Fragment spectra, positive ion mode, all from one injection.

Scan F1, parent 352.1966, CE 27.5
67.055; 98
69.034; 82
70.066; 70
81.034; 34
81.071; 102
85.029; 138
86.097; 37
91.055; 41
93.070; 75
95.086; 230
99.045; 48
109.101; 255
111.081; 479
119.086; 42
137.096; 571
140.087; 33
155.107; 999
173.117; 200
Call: Composition C15H30NO8+; not identified further. (p = 1.00).
Assigned peaks: 173.117 C9H17O3+ | 155.107 C9H15O2+ | 137.096 C9H13O+ | 119.086 C9H11+ | 111.081 C7H11O+ | 109.101 C8H13+ | 99.045 C5H7O2+ | 95.086 C7H11+ | 93.070 C7H9+ | 91.055 C7H7+ | 85.029 C4H5O2+ | 81.071 C6H9+ | 69.034 C4H5O+ | 67.055 C5H7+

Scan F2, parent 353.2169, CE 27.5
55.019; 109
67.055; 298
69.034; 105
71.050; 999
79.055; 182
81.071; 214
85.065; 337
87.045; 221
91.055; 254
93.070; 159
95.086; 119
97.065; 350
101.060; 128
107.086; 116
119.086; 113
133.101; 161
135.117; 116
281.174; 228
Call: C16H33O8+; most likely C16H32O8 as [M+H]+. No structure assigned. (p = 0.98).
Assigned peaks: 135.117 C10H15+ | 133.101 C10H13+ | 119.086 C9H11+ | 107.086 C8H11+ | 101.060 C5H9O2+ | 97.065 C6H9O+ | 95.086 C7H11+ | 93.070 C7H9+ | 91.055 C7H7+ | 87.045 C4H7O2+ | 85.065 C5H9O+ | 81.071 C6H9+ | 79.055 C6H7+ | 71.050 C4H7O+ | 69.034 C4H5O+ | 67.055 C5H7+ | 55.019 C3H3O+

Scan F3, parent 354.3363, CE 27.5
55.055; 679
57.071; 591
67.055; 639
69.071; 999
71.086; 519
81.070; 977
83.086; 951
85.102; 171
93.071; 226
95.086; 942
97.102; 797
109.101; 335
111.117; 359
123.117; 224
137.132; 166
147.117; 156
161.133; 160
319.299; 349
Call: Composition C22H44NO2+; not identified further. (p = 1.00).
Assigned peaks: 319.299 C22H39O+ loss of H2O + NH3 | 161.133 C12H17+ | 147.117 C11H15+ | 137.132 C10H17+ | 123.117 C9H15+ | 111.117 C8H15+ | 109.101 C8H13+ | 97.102 C7H13+ | 95.086 C7H11+ | 93.071 C7H9+ | 85.102 C6H13+ | 83.086 C6H11+ | 81.070 C6H9+ | 71.086 C5H11+ | 69.071 C5H9+ | 67.055 C5H7+ | 57.071 C4H9+ | 55.055 C4H7+

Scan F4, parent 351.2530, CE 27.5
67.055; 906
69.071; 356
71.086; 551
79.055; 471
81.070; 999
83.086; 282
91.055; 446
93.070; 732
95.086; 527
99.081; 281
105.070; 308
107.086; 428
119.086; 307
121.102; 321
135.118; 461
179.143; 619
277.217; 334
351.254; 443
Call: Composition C21H35O4+; not identified further. (p = 1.00).
Assigned peaks: 351.254 C21H35O4+ precursor | 277.217 C18H29O2+ loss of C3H6O2 | 179.143 C12H19O+ | 135.118 C10H15+ | 121.102 C9H13+ | 119.086 C9H11+ | 107.086 C8H11+ | 105.070 C8H9+ | 99.081 C6H11O+ | 95.086 C7H11+ | 93.070 C7H9+ | 91.055 C7H7+ | 83.086 C6H11+ | 81.070 C6H9+ | 79.055 C6H7+ | 71.086 C5H11+ | 69.071 C5H9+ | 67.055 C5H7+

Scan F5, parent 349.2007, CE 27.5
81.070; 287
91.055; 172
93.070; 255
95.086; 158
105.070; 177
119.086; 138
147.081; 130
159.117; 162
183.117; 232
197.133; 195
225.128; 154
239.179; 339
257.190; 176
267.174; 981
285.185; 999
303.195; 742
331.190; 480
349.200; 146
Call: Composition C20H29O5+; not identified further. (p = 1.00).
Assigned peaks: 349.200 C20H29O5+ precursor | 285.185 C19H25O2+ loss of CH2O2 + H2O | 257.190 C18H25O+ loss of C2H4O4 | 197.133 C15H17+ | 183.117 C14H15+ | 159.117 C12H15+ | 147.081 C10H11O+ | 119.086 C9H11+ | 105.070 C8H9+ | 95.086 C7H11+ | 93.070 C7H9+ | 91.055 C7H7+ | 81.070 C6H9+

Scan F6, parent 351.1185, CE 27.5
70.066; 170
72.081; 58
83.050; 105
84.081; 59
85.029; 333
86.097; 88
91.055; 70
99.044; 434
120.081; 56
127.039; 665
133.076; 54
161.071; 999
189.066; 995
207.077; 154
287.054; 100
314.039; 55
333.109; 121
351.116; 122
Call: Composition C16H19N2O7+; not identified further. (p = 0.99).
Assigned peaks: 351.116 C16H19N2O7+ precursor | 333.109 C16H17N2O6+ loss of H2O | 207.077 C10H11N2O3+ | 189.066 C10H9N2O2+ | 161.071 C9H9N2O+ | 133.076 C8H9N2+ | 127.039 C6H7O3+ | 120.081 C8H10N+ | 99.044 C5H7O2+ | 91.055 C7H7+ | 86.097 C5H12N+ | 85.029 C4H5O2+ | 84.081 C5H10N+ | 83.050 C5H7O+ | 72.081 C4H10N+ | 70.066 C4H8N+

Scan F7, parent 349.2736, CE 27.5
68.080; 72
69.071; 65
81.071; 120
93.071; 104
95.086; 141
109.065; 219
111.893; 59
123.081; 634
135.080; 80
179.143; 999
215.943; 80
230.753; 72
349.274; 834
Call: Composition C22H37O3+; not identified further. (p = 1.00).
Assigned peaks: 349.274 C22H37O3+ precursor | 179.143 C12H19O+ | 135.080 C9H11O+ | 123.081 C8H11O+ | 109.065 C7H9O+ | 95.086 C7H11+ | 93.071 C7H9+ | 81.071 C6H9+ | 69.071 C5H9+

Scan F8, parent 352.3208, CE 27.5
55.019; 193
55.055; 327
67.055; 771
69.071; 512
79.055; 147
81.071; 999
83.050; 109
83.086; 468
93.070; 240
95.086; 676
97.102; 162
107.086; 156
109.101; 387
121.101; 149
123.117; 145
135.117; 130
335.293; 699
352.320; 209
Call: Composition C22H42NO2+; not identified further. (p = 0.99).
Assigned peaks: 352.320 C22H42NO2+ precursor | 135.117 C10H15+ | 123.117 C9H15+ | 121.101 C9H13+ | 109.101 C8H13+ | 107.086 C8H11+ | 97.102 C7H13+ | 95.086 C7H11+ | 93.070 C7H9+ | 83.086 C6H11+ | 83.050 C5H7O+ | 81.071 C6H9+ | 79.055 C6H7+ | 69.071 C5H9+ | 67.055 C5H7+ | 55.055 C4H7+ | 55.019 C3H3O+

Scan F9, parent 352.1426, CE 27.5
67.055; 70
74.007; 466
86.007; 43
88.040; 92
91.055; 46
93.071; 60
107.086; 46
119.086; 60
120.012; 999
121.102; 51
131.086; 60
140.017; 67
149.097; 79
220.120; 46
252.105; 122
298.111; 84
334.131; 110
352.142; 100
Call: C14H26NO7S+; most likely C14H25NO7S as [M+H]+. No structure assigned. (p = 0.91).
Ranked candidates for C14H25NO7S [M+H]+: 8% NC(CSC(CCCCCCCC(=O)O)C(O)C(=O)O)C(=O)O (in silico) | 3% NC(CSC(C(=O)O)C(O)CCCCCCCC(=O)O)C(=O)O (in silico) | 89% none of these
Assigned peaks: 352.142 C14H26NO7S+ precursor | 298.111 C14H20NO4S+ loss of 3 H2O | 252.105 C13H18NO2S+ | 149.097 C10H13O+ | 140.017 C6H6NOS+ | 131.086 C10H11+ | 121.102 C9H13+ | 120.012 C3H6NO2S+ | 119.086 C9H11+ | 107.086 C8H11+ | 93.071 C7H9+ | 91.055 C7H7+ | 88.040 C3H6NO2+ | 86.007 C3H4NS+ | 74.007 C2H4NS+ | 67.055 C5H7+

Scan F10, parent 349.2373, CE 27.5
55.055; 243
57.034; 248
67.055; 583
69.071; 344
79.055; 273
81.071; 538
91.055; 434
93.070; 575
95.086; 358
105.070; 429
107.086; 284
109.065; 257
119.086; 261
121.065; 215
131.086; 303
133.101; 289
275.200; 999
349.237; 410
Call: Composition C21H33O4+; not identified further. (p = 1.00).
Ranked candidates for C21H34O5 [M+H-H2O]+: 38% CCC=CCC1C(=O)C=CC1CCCCCCCC(=O)OCC(O)CO | 62% none of these
Assigned peaks: 349.237 C21H33O4+ precursor | 275.200 C18H27O2+ loss of C3H6O2 | 133.101 C10H13+ | 131.086 C10H11+ | 121.065 C8H9O+ | 119.086 C9H11+ | 109.065 C7H9O+ | 107.086 C8H11+ | 105.070 C8H9+ | 95.086 C7H11+ | 93.070 C7H9+ | 91.055 C7H7+ | 81.071 C6H9+ | 79.055 C6H7+ | 69.071 C5H9+ | 67.055 C5H7+ | 57.034 C3H5O+ | 55.055 C4H7+

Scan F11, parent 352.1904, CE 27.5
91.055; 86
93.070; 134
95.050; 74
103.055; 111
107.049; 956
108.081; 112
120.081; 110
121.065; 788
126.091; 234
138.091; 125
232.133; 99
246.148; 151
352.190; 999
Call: Tentative composition C22H26NO3+. (p = 0.81).
Assigned peaks: 352.190 C22H26NO3+ precursor | 232.133 C14H18NO2+ | 138.091 C8H12NO+ | 126.091 C7H12NO+ | 121.065 C8H9O+ | 120.081 C8H10N+ | 108.081 C7H10N+ | 107.049 C7H7O+ | 103.055 C8H7+ | 95.050 C6H7O+ | 93.070 C7H9+ | 91.055 C7H7+

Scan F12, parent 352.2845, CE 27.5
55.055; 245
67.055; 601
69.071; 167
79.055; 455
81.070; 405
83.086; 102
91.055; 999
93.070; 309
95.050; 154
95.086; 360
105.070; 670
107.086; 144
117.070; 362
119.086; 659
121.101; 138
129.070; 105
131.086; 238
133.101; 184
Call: Composition C21H38NO3+; not identified further. (p = 1.00).
Assigned peaks: 133.101 C10H13+ | 131.086 C10H11+ | 129.070 C10H9+ | 121.101 C9H13+ | 119.086 C9H11+ | 117.070 C9H9+ | 107.086 C8H11+ | 105.070 C8H9+ | 95.086 C7H11+ | 95.050 C6H7O+ | 93.070 C7H9+ | 91.055 C7H7+ | 83.086 C6H11+ | 81.070 C6H9+ | 79.055 C6H7+ | 69.071 C5H9+ | 67.055 C5H7+ | 55.055 C4H7+

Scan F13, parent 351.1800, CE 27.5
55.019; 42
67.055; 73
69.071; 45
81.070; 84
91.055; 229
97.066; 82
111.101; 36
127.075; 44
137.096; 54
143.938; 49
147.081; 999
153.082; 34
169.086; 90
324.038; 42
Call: Composition C19H27O6+; not identified further. (p = 0.99).
Assigned peaks: 169.086 C9H13O3+ | 147.081 C10H11O+ | 137.096 C9H13O+ | 127.075 C7H11O2+ | 97.066 C6H9O+ | 91.055 C7H7+ | 81.070 C6H9+ | 69.071 C5H9+ | 67.055 C5H7+ | 55.019 C3H3O+

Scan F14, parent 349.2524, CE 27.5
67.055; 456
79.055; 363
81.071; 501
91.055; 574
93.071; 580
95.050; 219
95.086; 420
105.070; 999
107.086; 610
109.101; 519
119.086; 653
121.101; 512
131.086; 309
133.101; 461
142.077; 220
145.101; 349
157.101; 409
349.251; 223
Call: Composition C25H33O+; not identified further. (p = 0.91).
Assigned peaks: 349.251 C25H33O+ precursor | 157.101 C12H13+ | 145.101 C11H13+ | 142.077 C11H10+• | 133.101 C10H13+ | 131.086 C10H11+ | 121.101 C9H13+ | 119.086 C9H11+ | 109.101 C8H13+ | 107.086 C8H11+ | 105.070 C8H9+ | 95.086 C7H11+ | 95.050 C6H7O+ | 93.071 C7H9+ | 91.055 C7H7+ | 81.071 C6H9+ | 79.055 C6H7+ | 67.055 C5H7+

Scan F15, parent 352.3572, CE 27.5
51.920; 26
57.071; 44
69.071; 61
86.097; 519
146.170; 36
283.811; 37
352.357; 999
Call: C23H46NO+; most likely C23H45NO as [M+H]+. No structure assigned. (p = 0.96).
Ranked candidates for C23H45NO [M+H]+: 13% 1-piperidin-1-yloctadecan-1-one, CCCCCCCCCCCCCCCCCC(=O)N1CCCCC1 (in silico) | 87% none of these
Assigned peaks: 352.357 C23H46NO+ precursor | 86.097 C5H12N+ | 69.071 C5H9+ | 57.071 C4H9+

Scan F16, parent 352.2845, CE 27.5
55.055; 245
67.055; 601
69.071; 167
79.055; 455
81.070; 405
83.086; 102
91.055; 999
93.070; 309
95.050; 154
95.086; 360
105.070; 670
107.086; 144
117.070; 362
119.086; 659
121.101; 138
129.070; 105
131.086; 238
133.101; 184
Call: Composition C21H38NO3+; not identified further. (p = 1.00).
Assigned peaks: 133.101 C10H13+ | 131.086 C10H11+ | 129.070 C10H9+ | 121.101 C9H13+ | 119.086 C9H11+ | 117.070 C9H9+ | 107.086 C8H11+ | 105.070 C8H9+ | 95.086 C7H11+ | 95.050 C6H7O+ | 93.070 C7H9+ | 91.055 C7H7+ | 83.086 C6H11+ | 81.070 C6H9+ | 79.055 C6H7+ | 69.071 C5H9+ | 67.055 C5H7+ | 55.055 C4H7+

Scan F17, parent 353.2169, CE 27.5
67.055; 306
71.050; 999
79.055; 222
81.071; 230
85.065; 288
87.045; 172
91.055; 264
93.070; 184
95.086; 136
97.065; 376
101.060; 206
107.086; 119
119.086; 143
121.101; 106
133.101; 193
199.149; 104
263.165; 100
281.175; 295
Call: C16H33O8+; most likely C16H32O8 as [M+H]+. No structure assigned. (p = 0.98).
Assigned peaks: 281.175 C16H25O4+ loss of H8O4 | 263.165 C16H23O3+ loss of H10O5 | 133.101 C10H13+ | 121.101 C9H13+ | 119.086 C9H11+ | 107.086 C8H11+ | 101.060 C5H9O2+ | 97.065 C6H9O+ | 95.086 C7H11+ | 93.070 C7H9+ | 91.055 C7H7+ | 87.045 C4H7O2+ | 85.065 C5H9O+ | 81.071 C6H9+ | 79.055 C6H7+ | 71.050 C4H7O+ | 67.055 C5H7+

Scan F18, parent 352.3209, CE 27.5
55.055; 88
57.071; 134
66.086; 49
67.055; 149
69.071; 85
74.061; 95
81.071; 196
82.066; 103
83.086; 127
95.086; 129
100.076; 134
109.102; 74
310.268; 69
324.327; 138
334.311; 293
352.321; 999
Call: Composition C22H42NO2+; not identified further. (p = 0.98).
Assigned peaks: 352.321 C22H42NO2+ precursor | 334.311 C22H40NO+ loss of H2O | 324.327 C21H42NO+ loss of CO | 109.102 C8H13+ | 100.076 C5H10NO+ | 95.086 C7H11+ | 83.086 C6H11+ | 82.066 C5H8N+ | 81.071 C6H9+ | 74.061 C3H8NO+ | 69.071 C5H9+ | 67.055 C5H7+ | 57.071 C4H9+ | 55.055 C4H7+

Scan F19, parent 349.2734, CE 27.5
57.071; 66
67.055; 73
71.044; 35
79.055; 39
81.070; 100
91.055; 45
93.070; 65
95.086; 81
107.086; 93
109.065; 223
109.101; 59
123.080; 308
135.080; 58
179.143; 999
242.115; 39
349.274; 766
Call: Composition C22H37O3+; not identified further. (p = 1.00).
Assigned peaks: 349.274 C22H37O3+ precursor | 179.143 C12H19O+ | 135.080 C9H11O+ | 123.080 C8H11O+ | 109.101 C8H13+ | 109.065 C7H9O+ | 107.086 C8H11+ | 95.086 C7H11+ | 93.070 C7H9+ | 91.055 C7H7+ | 81.070 C6H9+ | 67.055 C5H7+ | 57.071 C4H9+

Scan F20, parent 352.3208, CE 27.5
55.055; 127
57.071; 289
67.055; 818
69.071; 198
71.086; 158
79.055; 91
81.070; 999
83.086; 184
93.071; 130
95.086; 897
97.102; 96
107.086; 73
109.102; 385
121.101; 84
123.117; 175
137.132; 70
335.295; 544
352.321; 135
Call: C22H42NO2+; most likely C22H38O2 as [M+NH4]+. No structure assigned. (p = 0.90).
Assigned peaks: 352.321 C22H42NO2+ precursor | 335.295 C22H39O2+ loss of NH3 | 137.132 C10H17+ | 123.117 C9H15+ | 121.101 C9H13+ | 109.102 C8H13+ | 107.086 C8H11+ | 97.102 C7H13+ | 95.086 C7H11+ | 93.071 C7H9+ | 83.086 C6H11+ | 81.070 C6H9+ | 79.055 C6H7+ | 71.086 C5H11+ | 69.071 C5H9+ | 67.055 C5H7+ | 57.071 C4H9+ | 55.055 C4H7+

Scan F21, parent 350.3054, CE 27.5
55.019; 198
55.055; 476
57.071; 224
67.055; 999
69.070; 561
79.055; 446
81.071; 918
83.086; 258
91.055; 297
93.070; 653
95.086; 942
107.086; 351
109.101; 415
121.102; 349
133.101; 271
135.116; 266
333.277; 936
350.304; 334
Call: Composition C22H40NO2+; not identified further. (p = 1.00).
Assigned peaks: 350.304 C22H40NO2+ precursor | 133.101 C10H13+ | 121.102 C9H13+ | 109.101 C8H13+ | 107.086 C8H11+ | 95.086 C7H11+ | 93.070 C7H9+ | 91.055 C7H7+ | 83.086 C6H11+ | 81.071 C6H9+ | 79.055 C6H7+ | 69.070 C5H9+ | 67.055 C5H7+ | 57.071 C4H9+ | 55.055 C4H7+ | 55.019 C3H3O+

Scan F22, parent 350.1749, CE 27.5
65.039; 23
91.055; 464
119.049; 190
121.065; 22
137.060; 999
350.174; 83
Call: Composition C22H24NO3+; not identified further. (p = 0.95).
Assigned peaks: 350.174 C22H24NO3+ precursor | 137.060 C8H9O2+ | 119.049 C8H7O+ | 91.055 C7H7+

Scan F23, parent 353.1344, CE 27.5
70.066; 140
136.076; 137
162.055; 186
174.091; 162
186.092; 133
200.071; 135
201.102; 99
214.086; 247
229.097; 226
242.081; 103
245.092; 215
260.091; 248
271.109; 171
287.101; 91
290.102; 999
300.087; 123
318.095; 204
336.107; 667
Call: Composition C16H21N2O7+; not identified further. (p = 0.99).
Assigned peaks: 300.087 C16H14NO5+ loss of 2 H2O + NH3 | 290.102 C15H16NO5+ loss of CH5NO2 | 271.109 C15H15N2O3+ loss of CH6O4 | 245.092 C13H13N2O3+ | 229.097 C13H13N2O2+ | 214.086 C13H12NO2+ | 201.102 C12H13N2O+ | 200.071 C12H10NO2+ | 186.092 C12H12NO+ | 174.091 C11H12NO+ | 162.055 C9H8NO2+ | 136.076 C8H10NO+ | 70.066 C4H8N+

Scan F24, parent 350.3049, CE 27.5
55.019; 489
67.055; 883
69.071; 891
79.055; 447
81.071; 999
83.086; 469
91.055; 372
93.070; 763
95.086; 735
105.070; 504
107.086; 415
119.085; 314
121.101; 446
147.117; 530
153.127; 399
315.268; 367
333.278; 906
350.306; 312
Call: Composition C22H40NO2+; not identified further. (p = 1.00).
Assigned peaks: 350.306 C22H40NO2+ precursor | 153.127 C10H17O+ | 147.117 C11H15+ | 121.101 C9H13+ | 119.085 C9H11+ | 107.086 C8H11+ | 105.070 C8H9+ | 95.086 C7H11+ | 93.070 C7H9+ | 91.055 C7H7+ | 83.086 C6H11+ | 81.071 C6H9+ | 79.055 C6H7+ | 69.071 C5H9+ | 67.055 C5H7+ | 55.019 C3H3O+

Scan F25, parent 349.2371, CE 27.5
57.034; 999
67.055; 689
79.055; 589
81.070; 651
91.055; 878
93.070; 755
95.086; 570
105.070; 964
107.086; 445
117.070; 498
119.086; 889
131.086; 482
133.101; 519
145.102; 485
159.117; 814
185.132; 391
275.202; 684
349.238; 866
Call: Composition C21H33O4+; not identified further. (p = 0.98).
Assigned peaks: 349.238 C21H33O4+ precursor | 275.202 C18H27O2+ loss of C3H6O2 | 185.132 C14H17+ | 159.117 C12H15+ | 145.102 C11H13+ | 133.101 C10H13+ | 131.086 C10H11+ | 119.086 C9H11+ | 117.070 C9H9+ | 107.086 C8H11+ | 105.070 C8H9+ | 95.086 C7H11+ | 93.070 C7H9+ | 91.055 C7H7+ | 81.070 C6H9+ | 79.055 C6H7+ | 67.055 C5H7+ | 57.034 C3H5O+

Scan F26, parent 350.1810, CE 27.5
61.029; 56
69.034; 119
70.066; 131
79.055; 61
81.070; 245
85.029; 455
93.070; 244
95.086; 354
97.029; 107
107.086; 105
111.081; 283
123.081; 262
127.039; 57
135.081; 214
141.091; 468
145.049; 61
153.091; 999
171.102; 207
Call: C15H28NO8+; most likely C15H24O8 as [M+NH4]+. No structure assigned. (p = 0.99).
Assigned peaks: 171.102 C9H15O3+ | 153.091 C9H13O2+ | 145.049 C6H9O4+ | 141.091 C8H13O2+ | 135.081 C9H11O+ | 127.039 C6H7O3+ | 123.081 C8H11O+ | 111.081 C7H11O+ | 107.086 C8H11+ | 97.029 C5H5O2+ | 95.086 C7H11+ | 93.070 C7H9+ | 85.029 C4H5O2+ | 81.070 C6H9+ | 79.055 C6H7+ | 69.034 C4H5O+ | 61.029 C2H5O2+

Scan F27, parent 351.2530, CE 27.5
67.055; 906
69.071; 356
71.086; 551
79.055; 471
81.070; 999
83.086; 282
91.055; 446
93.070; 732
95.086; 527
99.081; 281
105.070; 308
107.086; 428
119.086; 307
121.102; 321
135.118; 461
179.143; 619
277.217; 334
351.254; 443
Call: Composition C21H35O4+; not identified further. (p = 1.00).
Assigned peaks: 351.254 C21H35O4+ precursor | 277.217 C18H29O2+ loss of C3H6O2 | 179.143 C12H19O+ | 135.118 C10H15+ | 121.102 C9H13+ | 119.086 C9H11+ | 107.086 C8H11+ | 105.070 C8H9+ | 99.081 C6H11O+ | 95.086 C7H11+ | 93.070 C7H9+ | 91.055 C7H7+ | 83.086 C6H11+ | 81.070 C6H9+ | 79.055 C6H7+ | 71.086 C5H11+ | 69.071 C5H9+ | 67.055 C5H7+

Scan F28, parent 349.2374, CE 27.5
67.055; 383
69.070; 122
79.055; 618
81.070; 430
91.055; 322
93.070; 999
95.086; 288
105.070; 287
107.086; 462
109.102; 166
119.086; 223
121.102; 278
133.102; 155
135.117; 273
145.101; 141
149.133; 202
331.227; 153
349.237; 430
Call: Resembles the [M+H-H2O]+ spectrum of Prostaglandin H1 (CCCCCC(O)C=CC1C2CC(OO2)C1CCCCCCC(=O)O, m/z 337.2373); the precursor differs by +C. Ion formula C21H33O4+. Treat the relationship as a lead only.
Assigned peaks: 349.237 C21H33O4+ precursor | 149.133 C11H17+ | 145.101 C11H13+ | 135.117 C10H15+ | 133.102 C10H13+ | 121.102 C9H13+ | 119.086 C9H11+ | 109.102 C8H13+ | 107.086 C8H11+ | 105.070 C8H9+ | 95.086 C7H11+ | 93.070 C7H9+ | 91.055 C7H7+ | 81.070 C6H9+ | 79.055 C6H7+ | 69.070 C5H9+ | 67.055 C5H7+

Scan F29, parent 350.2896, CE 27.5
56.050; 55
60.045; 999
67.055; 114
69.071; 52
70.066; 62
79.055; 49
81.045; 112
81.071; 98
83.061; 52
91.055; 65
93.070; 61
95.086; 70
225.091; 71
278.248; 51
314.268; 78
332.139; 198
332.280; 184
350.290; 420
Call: C18H40NO5+; most likely C18H39NO5 as [M+H]+. No structure assigned. (p = 0.94).
Assigned peaks: 350.290 C18H40NO5+ precursor | 332.280 C18H38NO4+ loss of H2O | 278.248 C18H32NO+ loss of H8O4 | 95.086 C7H11+ | 93.070 C7H9+ | 91.055 C7H7+ | 81.071 C6H9+ | 79.055 C6H7+ | 70.066 C4H8N+ | 69.071 C5H9+ | 67.055 C5H7+ | 60.045 C2H6NO+ | 56.050 C3H6N+

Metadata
Source given for the study: Marchantia polymorpha
MS platform: Q Exactive
Title: Reference metabolome of Marchantia polymorpha, several tissues, redundant spectra removed
